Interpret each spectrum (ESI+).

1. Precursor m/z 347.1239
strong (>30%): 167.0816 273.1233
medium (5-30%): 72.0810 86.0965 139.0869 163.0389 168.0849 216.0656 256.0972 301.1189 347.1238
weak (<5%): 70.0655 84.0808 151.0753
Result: Assigned ions: 301.1189 C16H17N2O4+, 273.1233 C15H17N2O3+, 256.0972 C15H14NO3+, 216.0656 C12H10NO3+, 167.0816 C8H11N2O2+, 163.0389 C9H7O3+. Ion C17H19N2O6+, likely [M+H]+ of C17H18N2O6; structure open. Observed at 1.1 min.

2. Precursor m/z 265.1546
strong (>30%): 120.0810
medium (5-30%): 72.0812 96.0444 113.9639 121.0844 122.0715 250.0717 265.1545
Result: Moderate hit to Phenylalanylvaline, C(c1ccccc1)C(N)C(=O)NC(C(=O)O)C(C)C; C14H20N2O3 as [M+H]+. The formula is firmer than the structure. Observed at 1.5 min.

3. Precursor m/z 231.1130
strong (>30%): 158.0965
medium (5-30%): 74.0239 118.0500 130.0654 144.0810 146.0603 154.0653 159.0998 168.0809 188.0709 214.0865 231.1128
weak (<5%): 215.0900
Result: Neutral formula C13H14N2O2 ([M+H]+); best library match Tetrahydroharman-3-carboxylic acid, SMILES c1cccc2c3c([nH]c12)C(C)NC(C(=O)O)C3. Compound class: Alkaloids and derivatives / Harmala alkaloids. Observed at 2.1 min.

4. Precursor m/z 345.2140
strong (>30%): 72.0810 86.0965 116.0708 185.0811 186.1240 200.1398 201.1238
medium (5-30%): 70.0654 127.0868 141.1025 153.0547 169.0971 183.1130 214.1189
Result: Main product ions: 186.1240 C8H16N3O2+, 185.0811 C9H13O4+. Ion C15H29N4O5+, likely [M+H]+ of C15H28N4O5; structure open. Observed at 2.1 min.

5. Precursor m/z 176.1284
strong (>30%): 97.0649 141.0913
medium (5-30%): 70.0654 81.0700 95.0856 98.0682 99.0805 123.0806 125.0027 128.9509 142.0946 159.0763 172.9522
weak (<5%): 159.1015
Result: Ion C8H18NO3+, likely [M+NH4]+ of C8H14O3; structure open. Observed at 1.1 min.
Ranked candidates for C8H14O3 [M+NH4]+: 0.05 5-ethyl-5-[(1R)-1-hydroxyethyl]oxolan-2-one, CCC1(C(C)O)CCC(=O)O1; 0.05 4-ethyl-5-oxohexanoic acid, CCC(CCC(=O)O)C(C)=O; 0.04 6-(1-hydroxyethyl)-5-methyloxan-2-one, CC(O)C1OC(=O)CCC1C; 0.86 something else

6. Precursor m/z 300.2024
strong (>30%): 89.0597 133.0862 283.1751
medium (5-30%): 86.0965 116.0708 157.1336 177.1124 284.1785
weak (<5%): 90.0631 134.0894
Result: Fragments: 283.1751 C12H27O7+, 133.0862 C6H13O3+, 89.0597 C4H9O2+. Hexaethylene glycol, OCCOCCOCCOCCOCCOCCO; C12H26O7, [M+NH4]+. No standard was run. Class: Organooxygen compounds. Observed at 1.9 min.
Ranked candidates for C12H26O7 [M+NH4]+: 0.97 Hexaethylene glycol, OCCOCCOCCOCCOCCOCCO; 0.03 something else

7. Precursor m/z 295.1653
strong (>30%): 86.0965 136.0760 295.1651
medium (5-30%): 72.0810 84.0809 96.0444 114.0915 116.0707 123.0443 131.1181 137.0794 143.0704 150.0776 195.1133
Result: Fragments: 136.0760 C8H10NO+, 131.1181 C6H15N2O+, 114.0915 C6H12NO+, 96.0444 C5H6NO+, 86.0965 C5H12N+, 72.0810 C4H10N+. Ion C15H23N2O4+, likely [M+H]+ of C15H22N2O4; structure open. Observed at 2.0 min.
Ranked candidates for C15H22N2O4 [M+H]+: 0.30 2-(6-aminohexanoylamino)-3-(4-hydroxyphenyl)propanoic acid, NCCCCCC(=O)NC(Cc1ccc(O)cc1)C(=O)O; 0.16 H-Tyr-Ile-OH, CCC(C)C(NC(=O)C(N)Cc1ccc(O)cc1)C(=O)O; 0.09 H-Leu-Tyr-OH, CC(C)CC(N)C(=O)NC(Cc1ccc(O)cc1)C(=O)O; 0.08 H-Tyr-Leu-OH, CC(C)CC(NC(=O)C(N)Cc1ccc(O)cc1)C(=O)O; 0.03 CC(C)CC(N)C(=O)OC(=O)C(N)Cc1ccc(O)cc1; 0.34 something else

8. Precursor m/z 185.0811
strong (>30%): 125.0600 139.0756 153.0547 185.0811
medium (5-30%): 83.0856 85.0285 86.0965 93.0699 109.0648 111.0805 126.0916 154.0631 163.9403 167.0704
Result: Ion formula C9H13O4+; adduct and structure open. Observed at 2.0 min.

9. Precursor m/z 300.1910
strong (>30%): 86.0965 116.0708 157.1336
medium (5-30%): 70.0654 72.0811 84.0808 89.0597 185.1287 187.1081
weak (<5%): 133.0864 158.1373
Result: Assigned ions: 157.1336 C8H17N2O+, 116.0708 C5H10NO2+. Ion C14H26N3O4+, likely [M+H]+ of C14H25N3O4; structure open. Class: Carboxylic acids and derivatives. Observed at 2.0 min.
Ranked candidates for C14H25N3O4 [M+H]+: 0.50 Ala-Ile-Pro, CCC(C)C(NC(=O)C(C)N)C(=O)N1CCCC1C(=O)O; 0.04 Ala-Leu-Pro, CC(C)CC(NC(=O)C(C)N)C(=O)N1CCCC1C(=O)O; 0.03 Leu-Ala-Pro, CC(C)CC(N)C(=O)NC(C)C(=O)N1CCCC1C(=O)O; 0.43 something else

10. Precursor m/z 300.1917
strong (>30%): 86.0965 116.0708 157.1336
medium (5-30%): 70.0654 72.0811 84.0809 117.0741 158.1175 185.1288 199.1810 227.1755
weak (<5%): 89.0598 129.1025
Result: Fragment formulas: 157.1336 C8H17N2O+, 116.0708 C5H10NO2+, 86.0965 C5H12N+. Ion C14H26N3O4+, likely [M+H]+ of C14H25N3O4; structure open. Class: Carboxylic acids and derivatives. Observed at 1.3 min.
Ranked candidates for C14H25N3O4 [M+H]+: 0.11 Ala-Ile-Pro, CCC(C)C(NC(=O)C(C)N)C(=O)N1CCCC1C(=O)O; 0.09 Ala-Leu-Pro, CC(C)CC(NC(=O)C(C)N)C(=O)N1CCCC1C(=O)O; 0.80 something else

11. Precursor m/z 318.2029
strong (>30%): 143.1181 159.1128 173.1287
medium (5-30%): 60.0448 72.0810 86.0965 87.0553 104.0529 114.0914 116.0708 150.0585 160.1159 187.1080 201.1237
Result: Ion C14H28N3O5+, likely [M+H]+ of C14H27N3O5; structure open. Class: Carboxylic acids and derivatives. Observed at 2.1 min.

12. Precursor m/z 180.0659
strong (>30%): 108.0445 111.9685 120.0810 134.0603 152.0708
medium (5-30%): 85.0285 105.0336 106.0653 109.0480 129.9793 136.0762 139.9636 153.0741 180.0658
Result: Ion formula C9H10NO3+; adduct and structure open. Observed at 1.4 min.
Ranked candidates: 0.12 2-[2-formyl-5-(hydroxymethyl)pyrrol-1-yl]propanoic acid, CC(C(=O)O)n1c(C=O)ccc1CO as [M+H-H2O]+ (in silico); 0.08 CC1C(=O)OCc2ccc(C=O)n21 as [M+H]+; 0.80 something else

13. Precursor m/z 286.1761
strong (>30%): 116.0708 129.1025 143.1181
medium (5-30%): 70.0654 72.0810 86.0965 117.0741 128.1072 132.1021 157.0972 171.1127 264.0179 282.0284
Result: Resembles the [M+H]+ spectrum of Leucylproline (CC(C)CC(N)C(=O)N1CCCC1C(=O)O, m/z 229.1547); the precursor differs by +C2H3NO. 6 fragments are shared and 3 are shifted. So [M+H]+ of C13H23N3O4. The scaffold is a hypothesis. Observed at 2.0 min.

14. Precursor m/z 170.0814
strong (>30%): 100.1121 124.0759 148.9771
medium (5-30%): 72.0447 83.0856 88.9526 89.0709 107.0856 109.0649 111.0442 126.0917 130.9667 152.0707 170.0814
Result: Ion formula C8H12NO3+; adduct and structure open. Observed at 1.6 min.

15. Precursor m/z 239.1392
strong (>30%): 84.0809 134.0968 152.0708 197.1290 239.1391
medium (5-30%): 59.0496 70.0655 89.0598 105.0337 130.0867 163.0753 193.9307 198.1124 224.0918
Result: Assigned ions: 152.0708 C8H10NO2+, 134.0968 C9H12N+. Ion formula C12H19N2O3+; adduct and structure open. Observed at 1.6 min.
Ranked candidates for C12H18N2O3 [M+H]+: 0.13 CC(=O)NC(CCCCn1cccc1)C(=O)O (in silico); 0.05 CCCC(=O)NCc1c(O)c(=O)cc(C)n1C; 0.82 something else

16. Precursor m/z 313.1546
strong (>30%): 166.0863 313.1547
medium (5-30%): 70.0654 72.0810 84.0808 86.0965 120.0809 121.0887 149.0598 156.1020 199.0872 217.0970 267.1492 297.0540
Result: Ion C18H21N2O3+, likely [M+H]+ of C18H20N2O3; structure open. Observed at 1.8 min.
Ranked candidates for C18H20N2O3 [M+H]+: 0.30 Phe-Phe, NC(Cc1ccccc1)C(=O)NC(Cc1ccccc1)C(=O)O; 0.70 something else

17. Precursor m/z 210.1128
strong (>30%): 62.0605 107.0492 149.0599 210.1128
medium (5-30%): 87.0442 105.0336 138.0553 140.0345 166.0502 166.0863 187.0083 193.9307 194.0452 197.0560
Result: Ion formula C11H16NO3+; adduct and structure open. Observed at 1.2 min.
Ranked candidates for C11H15NO3 [M+H]+: 0.06 NCCOC(=O)CCc1ccccc1O; 0.05 N-(2-hydroxyethyl)-3-(4-hydroxyphenyl)propanamide, O=C(CCc1ccc(O)cc1)NCCO; 0.04 N-(2-hydroxyethyl)-3-(2-hydroxyphenyl)propanamide, O=C(CCc1ccccc1O)NCCO; 0.85 something else

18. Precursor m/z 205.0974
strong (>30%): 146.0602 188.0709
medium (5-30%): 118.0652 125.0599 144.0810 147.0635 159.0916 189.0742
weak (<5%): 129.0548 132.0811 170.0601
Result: Neutral formula C11H12N2O2 ([M+H]+); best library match Tryptophan, SMILES c1cccc2c(CC(N)C(=O)O)c[nH]c12. The isomer O=C(O)CNCc1c[nH]c2ccccc12 fits about as well. Observed at 1.1 min.

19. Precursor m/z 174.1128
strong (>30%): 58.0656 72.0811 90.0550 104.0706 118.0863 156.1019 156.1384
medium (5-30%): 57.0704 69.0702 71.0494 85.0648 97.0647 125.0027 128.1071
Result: Ion C8H16NO3+, likely [M+H]+ of C8H15NO3; structure open. Observed at 2.0 min.

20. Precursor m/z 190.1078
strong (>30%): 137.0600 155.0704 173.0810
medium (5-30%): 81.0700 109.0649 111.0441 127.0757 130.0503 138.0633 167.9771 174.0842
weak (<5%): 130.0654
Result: Ion formula C8H16NO4+; adduct and structure open. Observed at 1.4 min.

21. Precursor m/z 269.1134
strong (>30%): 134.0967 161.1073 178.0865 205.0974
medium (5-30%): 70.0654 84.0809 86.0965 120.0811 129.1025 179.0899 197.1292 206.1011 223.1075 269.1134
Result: Ion C12H17N2O5+, likely [M+H]+ of C12H16N2O5; structure open. Observed at 2.1 min.
Ranked candidates for C12H16N2O5 [M+H]+: 0.18 NC(CCCCn1c(C=O)ccc1C(=O)O)C(=O)O (in silico); 0.82 something else

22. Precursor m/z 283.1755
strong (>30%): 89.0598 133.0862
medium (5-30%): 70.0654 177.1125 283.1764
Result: Formula C12H26O7, ion [M+H]+. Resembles Hexaethylene glycol (OCCOCCOCCOCCOCCOCCO) but not peak for peak; possibly an isomer. Observed at 1.8 min.

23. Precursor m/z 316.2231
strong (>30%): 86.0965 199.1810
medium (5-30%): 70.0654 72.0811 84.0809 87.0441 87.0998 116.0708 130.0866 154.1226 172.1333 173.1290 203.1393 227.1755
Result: Ion C15H30N3O4+, likely [M+H]+ of C15H29N3O4; structure open. Observed at 1.4 min.
Ranked candidates for C15H29N3O4 [M+H]+: 0.06 Leu-Leu-Ala, CC(C)CC(N)C(=O)NC(CC(C)C)C(=O)NC(C)C(=O)O; 0.04 Leu-Ala-Ile, CCC(C)C(NC(=O)C(C)NC(=O)C(N)CC(C)C)C(=O)O; 0.90 something else

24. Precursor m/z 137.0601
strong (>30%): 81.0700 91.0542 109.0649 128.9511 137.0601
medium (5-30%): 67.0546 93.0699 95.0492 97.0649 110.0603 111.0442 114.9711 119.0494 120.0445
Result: Ion formula C8H9O2+; adduct and structure open. Observed at 1.4 min.

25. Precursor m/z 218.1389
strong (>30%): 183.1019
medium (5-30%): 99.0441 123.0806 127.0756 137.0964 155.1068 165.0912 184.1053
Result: Peaks explained: 183.1019 C10H15O3+, 99.0441 C5H7O2+. Ion C10H20NO4+, likely [M+NH4]+ of C10H16O4; structure open. Observed at 1.7 min.
Ranked candidates for C10H16O4 [M+NH4]+: 0.18 6,9-dioxo-decanoic acid, CC(=O)CCC(=O)CCCCC(=O)O; 0.82 something else

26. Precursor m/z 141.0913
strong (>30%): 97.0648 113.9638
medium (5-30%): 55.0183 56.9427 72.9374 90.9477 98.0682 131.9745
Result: Fragment formulas: 97.0648 C6H9O+, 55.0183 C3H3O+. Ion formula C8H13O2+; adduct and structure open. Observed at 1.1 min.
Ranked candidates for C8H12O2 [M+H]+: 0.23 ethenyl hex-2-enoate, C=COC(=O)C=CCCC; 0.07 6-ethenoxyhex-1-en-3-one, C=COCCCC(=O)C=C; 0.05 CCCC=CC(=O)CC=O (in silico); 0.04 5-oxooct-6-enal, CC=CC(=O)CCCC=O; 0.04 ethenyl 4-methylpent-2-enoate, C=COC(=O)C=CC(C)C; 0.57 something else

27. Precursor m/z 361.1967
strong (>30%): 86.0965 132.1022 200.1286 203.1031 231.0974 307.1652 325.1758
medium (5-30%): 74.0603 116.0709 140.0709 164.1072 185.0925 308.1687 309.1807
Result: Fragment formulas: 307.1652 C16H23N2O4+, 200.1286 C10H18NO3+. Ion C16H29N2O7+, likely [M+H]+ of C16H28N2O7; structure open. Observed at 1.2 min.

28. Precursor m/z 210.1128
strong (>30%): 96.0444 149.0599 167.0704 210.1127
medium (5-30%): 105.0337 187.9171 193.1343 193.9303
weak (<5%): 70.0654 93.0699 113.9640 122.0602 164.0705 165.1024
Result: Ion formula C11H16NO3+; adduct and structure open. Observed at 1.7 min.

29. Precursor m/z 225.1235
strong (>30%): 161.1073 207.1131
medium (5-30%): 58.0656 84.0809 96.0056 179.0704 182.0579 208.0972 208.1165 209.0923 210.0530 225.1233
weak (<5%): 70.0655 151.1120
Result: Ion C11H17N2O3+, likely [M+H]+ of C11H16N2O3; structure open. Observed at 1.1 min.
Ranked candidates for C11H16N2O3 [M+H]+: 0.09 N-(4-aminobutyl)-2,5-dihydroxybenzamide, NCCCCNC(=O)c1cc(O)ccc1O; 0.05 N-(4-aminobutyl)-3,5-dihydroxybenzamide, NCCCCNC(=O)c1cc(O)cc(O)c1; 0.03 Aminochelin, NCCCCNC(=O)c1cccc(O)c1O; 0.83 something else

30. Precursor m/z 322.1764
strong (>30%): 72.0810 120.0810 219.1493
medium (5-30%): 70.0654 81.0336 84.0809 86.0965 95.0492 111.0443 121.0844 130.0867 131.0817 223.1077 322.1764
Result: Ion C16H24N3O4+, likely [M+H]+ of C16H23N3O4; structure open. Class: Polypeptides. Observed at 1.4 min.
Ranked candidates for C16H23N3O4 [M+H]+: 0.24 Val-Phe-Gly, CC(C)C(N)C(=O)NC(Cc1ccccc1)C(=O)NCC(=O)O; 0.76 something else

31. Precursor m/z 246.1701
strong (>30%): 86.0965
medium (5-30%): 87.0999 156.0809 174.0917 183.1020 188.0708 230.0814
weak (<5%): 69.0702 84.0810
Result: Ion formula C12H24NO4+; adduct and structure open. Class: Carboxylic acids and derivatives. Observed at 1.7 min.

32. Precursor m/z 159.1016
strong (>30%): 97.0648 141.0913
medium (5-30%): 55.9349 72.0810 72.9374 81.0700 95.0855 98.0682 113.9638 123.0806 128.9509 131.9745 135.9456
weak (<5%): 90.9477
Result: Ion C8H15O3+, likely [M+H]+ of C8H14O3; structure open. Observed at 1.1 min.

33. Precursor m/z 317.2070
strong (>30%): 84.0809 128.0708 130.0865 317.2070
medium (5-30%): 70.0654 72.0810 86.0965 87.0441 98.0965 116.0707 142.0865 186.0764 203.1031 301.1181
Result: Ion C15H29N2O5+, likely [M+H]+ of C15H28N2O5; structure open. Observed at 1.2 min.

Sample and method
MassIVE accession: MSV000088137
